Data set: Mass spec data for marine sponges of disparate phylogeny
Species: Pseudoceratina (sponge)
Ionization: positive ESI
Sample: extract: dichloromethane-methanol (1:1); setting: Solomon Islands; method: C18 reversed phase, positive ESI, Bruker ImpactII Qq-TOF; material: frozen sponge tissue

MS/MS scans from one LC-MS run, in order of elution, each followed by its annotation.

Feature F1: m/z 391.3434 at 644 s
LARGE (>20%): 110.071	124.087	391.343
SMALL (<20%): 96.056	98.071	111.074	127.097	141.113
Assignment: C23H43N4O+; most likely C23H42N4O as [M+H]+. No structure assigned. Confidence 0.91.
Structure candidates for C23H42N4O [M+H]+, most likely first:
0.18 CCCCCCCCC=CCCCCCCCC(=O)NCCc1cnc(N)[nH]1 (in silico)
0.82 other
Peak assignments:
96.056 = C4H6N3+
98.071 = C4H8N3+
110.071 = C5H8N3+
124.087 = C6H10N3+
141.113 = C6H13N4+
391.343 = C23H43N4O+ precursor

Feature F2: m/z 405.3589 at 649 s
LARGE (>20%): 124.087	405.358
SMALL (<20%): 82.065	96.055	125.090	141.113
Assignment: C24H45N4O+; most likely C24H44N4O as [M+H]+. No structure assigned. Confidence 0.98.
Structure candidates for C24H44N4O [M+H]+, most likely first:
0.20 CCCCCCCCC=CCCCCCCCC(=O)NCCCc1cnc(N)[nH]1 (in silico)
0.80 other
Peak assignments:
96.055 = C4H6N3+
124.087 = C6H10N3+
141.113 = C6H13N4+
405.358 = C24H45N4O+ precursor

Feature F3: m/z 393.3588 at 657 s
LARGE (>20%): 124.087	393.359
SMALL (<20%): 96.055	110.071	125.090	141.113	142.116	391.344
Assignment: C23H45N4O+; most likely C23H44N4O as [M+H]+. No structure assigned. Confidence 0.98.
Structure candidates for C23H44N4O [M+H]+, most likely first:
0.22 CCCCCCCCCCCCCCCCC(=O)NCCCc1cnc(N)[nH]1 (in silico)
0.78 other
Peak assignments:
96.055 = C4H6N3+
124.087 = C6H10N3+
141.113 = C6H13N4+
393.359 = C23H45N4O+ precursor

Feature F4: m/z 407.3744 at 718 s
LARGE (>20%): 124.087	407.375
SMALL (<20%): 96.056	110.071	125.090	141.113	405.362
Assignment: C24H47N4O+; most likely C24H46N4O as [M+H]+. No structure assigned. Confidence 0.97.
Structure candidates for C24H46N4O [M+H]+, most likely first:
0.19 CCCCCCCCCCCCCCCCCC(=O)NCCCc1cnc(N)[nH]1 (in silico)
0.81 other
Peak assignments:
96.056 = C4H6N3+
110.071 = C5H8N3+
124.087 = C6H10N3+
141.113 = C6H13N4+
407.375 = C24H47N4O+ precursor

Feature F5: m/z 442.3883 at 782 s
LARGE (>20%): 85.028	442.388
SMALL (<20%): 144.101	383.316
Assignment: Ion formula C26H52NO4+; adduct and structure open. Class: Fatty Acyls. Confidence 1.00.
Peak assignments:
85.028 = C4H5O2+
144.101 = C7H14NO2+
383.316 = C23H43O4+ (C3H9N lost)
442.388 = C26H52NO4+ precursor

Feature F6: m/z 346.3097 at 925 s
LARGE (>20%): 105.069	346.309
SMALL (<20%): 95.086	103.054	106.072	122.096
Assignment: C23H40NO+; most likely C23H39NO as [M+H]+. No structure assigned. Class: Fatty Acyls. Confidence 1.00.
Structure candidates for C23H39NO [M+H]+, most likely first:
0.05 N-(2-phenylethyl)pentadecanamide, CCCCCCCCCCCCCCC(=O)NCCc1ccccc1
0.95 other
Peak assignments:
105.069 = C8H9+
122.096 = C8H12N+
346.309 = C23H40NO+ precursor

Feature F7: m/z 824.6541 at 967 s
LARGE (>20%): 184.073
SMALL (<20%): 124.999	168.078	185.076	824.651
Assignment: [M+H]+ of PC O-40:4, C48H90NO7P. Confidence 0.93.
Peak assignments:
168.078 = C5H15NO3P+
184.073 = C5H15NO4P+
824.651 = C48H91NO7P+ precursor

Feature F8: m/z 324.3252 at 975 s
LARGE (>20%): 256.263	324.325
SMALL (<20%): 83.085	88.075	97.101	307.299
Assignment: Ion formula C21H42NO+; adduct and structure open. Confidence 0.99.
Structure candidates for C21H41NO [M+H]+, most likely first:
0.13 N-cyclopentylhexadecanamide, CCCCCCCCCCCCCCCC(=O)NC1CCCC1
0.87 other
Peak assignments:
83.085 = C6H11+
88.075 = C4H10NO+
97.101 = C7H13+
256.263 = C16H34NO+ (C5H8 lost)
307.299 = C21H39O+ (NH3 lost)
324.325 = C21H42NO+ precursor

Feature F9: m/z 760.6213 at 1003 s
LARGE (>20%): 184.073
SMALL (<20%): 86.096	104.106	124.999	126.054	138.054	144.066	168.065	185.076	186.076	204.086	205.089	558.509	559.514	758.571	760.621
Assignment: ether phosphatidylcholine; PC O-35:1; C43H86NO7P; [M+H]+.
Peak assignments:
138.054 = C7H8NO2+
184.073 = C5H15NO4P+
760.621 = C43H87NO7P+ precursor

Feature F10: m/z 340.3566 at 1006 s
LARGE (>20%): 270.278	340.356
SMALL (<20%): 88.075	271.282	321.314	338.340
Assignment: Ion formula C22H46NO+; adduct and structure open. Class: Fatty Acyls. Confidence 0.98.
Peak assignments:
88.075 = C4H10NO+
270.278 = C17H36NO+ (C5H10 lost)
340.356 = C22H46NO+ precursor

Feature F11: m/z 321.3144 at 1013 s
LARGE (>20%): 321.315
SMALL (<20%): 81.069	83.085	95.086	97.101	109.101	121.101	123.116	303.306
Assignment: Ion formula C22H41O+; adduct and structure open. Confidence 0.99.
Peak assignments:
81.069 = C6H9+
83.085 = C6H11+
95.086 = C7H11+
97.101 = C7H13+
109.101 = C8H13+
121.101 = C9H13+
123.116 = C9H15+
303.306 = C22H39+ (H2O lost)
321.315 = C22H41O+ precursor

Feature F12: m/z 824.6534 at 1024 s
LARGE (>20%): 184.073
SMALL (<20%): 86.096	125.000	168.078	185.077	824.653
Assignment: ether phosphatidylcholine; PC O-40:4; C48H90NO7P; [M+H]+. Sum composition; the individual chains are not resolved.
Peak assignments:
168.078 = C5H15NO3P+
184.073 = C5H15NO4P+
824.653 = C48H91NO7P+ precursor

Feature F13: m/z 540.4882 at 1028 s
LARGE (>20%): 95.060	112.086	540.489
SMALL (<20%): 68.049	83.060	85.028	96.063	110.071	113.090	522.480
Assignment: Ion formula C35H62N3O+; adduct and structure open. Class: Fatty Acyls. Confidence 0.99.
Peak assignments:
95.060 = C5H7N2+
112.086 = C5H10N3+
540.489 = C35H62N3O+ precursor

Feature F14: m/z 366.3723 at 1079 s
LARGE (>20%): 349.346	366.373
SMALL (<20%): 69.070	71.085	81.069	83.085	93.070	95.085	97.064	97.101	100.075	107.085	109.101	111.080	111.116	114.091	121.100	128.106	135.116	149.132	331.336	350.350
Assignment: Ion formula C24H48NO+; adduct and structure open. Class: Fatty Acyls. Confidence 1.00.
Peak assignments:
69.070 = C5H9+
71.085 = C5H11+
81.069 = C6H9+
83.085 = C6H11+
93.070 = C7H9+
95.085 = C7H11+
97.064 = C6H9O+
97.101 = C7H13+
100.075 = C5H10NO+
107.085 = C8H11+
109.101 = C8H13+
111.080 = C7H11O+
111.116 = C8H15+
114.091 = C6H12NO+
121.100 = C9H13+
128.106 = C7H14NO+
135.116 = C10H15+
149.132 = C11H17+
331.336 = C24H43+ (H2O + NH3 lost)
349.346 = C24H45O+ (NH3 lost)
366.373 = C24H48NO+ precursor

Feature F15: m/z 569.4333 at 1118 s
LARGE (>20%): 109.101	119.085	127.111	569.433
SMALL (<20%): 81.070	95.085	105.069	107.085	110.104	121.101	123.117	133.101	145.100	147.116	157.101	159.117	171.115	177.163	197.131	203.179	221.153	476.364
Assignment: C40H57O2+; most likely C40H56O2 as [M+H]+. No structure assigned. Class: Prenol lipids. Confidence 0.93.
Structure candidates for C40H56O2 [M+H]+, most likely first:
0.30 Zeaxanthin, CC(C=CC=C(C)C=CC1=C(C)CC(O)CC1(C)C)=CC=CC=C(C)C=CC=C(C)C=CC1=C(C)CC(O)CC1(C)C
0.05 CC(C=CC=C(C)C=CC1=C(C)CCCC1(C)C)=CC=CC=C(C)C=CC=C(C)C1=CC2C(C)(C)CC(O)CC2(C)O1
0.04 Cryptocapsin, CC(C=CC=C(C)C=CC(=O)C1(C)CC(O)CC1(C)C)=CC=CC=C(C)C=CC=C(C)C=CC1=C(C)CCCC1(C)C
0.61 other
Peak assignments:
81.070 = C6H9+
95.085 = C7H11+
105.069 = C8H9+
107.085 = C8H11+
109.101 = C8H13+
119.085 = C9H11+
121.101 = C9H13+
123.117 = C9H15+
127.111 = C8H15O+
133.101 = C10H13+
145.100 = C11H13+
147.116 = C11H15+
157.101 = C12H13+
159.117 = C12H15+
171.115 = C13H15+
177.163 = C13H21+
197.131 = C15H17+
203.179 = C15H23+
221.153 = C14H21O2+
569.433 = C40H57O2+ precursor

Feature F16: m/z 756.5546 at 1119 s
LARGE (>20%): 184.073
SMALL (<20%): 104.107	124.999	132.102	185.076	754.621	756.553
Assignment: Level 3: PC 34:3 | C42H78NO8P | [M+H]+.
Peak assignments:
104.107 = C5H14NO+
184.073 = C5H15NO4P+
756.553 = C42H79NO8P+ precursor

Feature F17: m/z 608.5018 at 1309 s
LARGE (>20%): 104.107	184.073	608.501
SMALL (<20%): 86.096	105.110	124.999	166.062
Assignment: [M+H]+ of LPC O-25:0, C33H70NO6P. Confidence 0.92.
Peak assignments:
86.096 = C5H12N+
104.107 = C5H14NO+
124.999 = C2H6O4P+
166.062 = C5H13NO3P+
608.501 = C33H71NO6P+ precursor
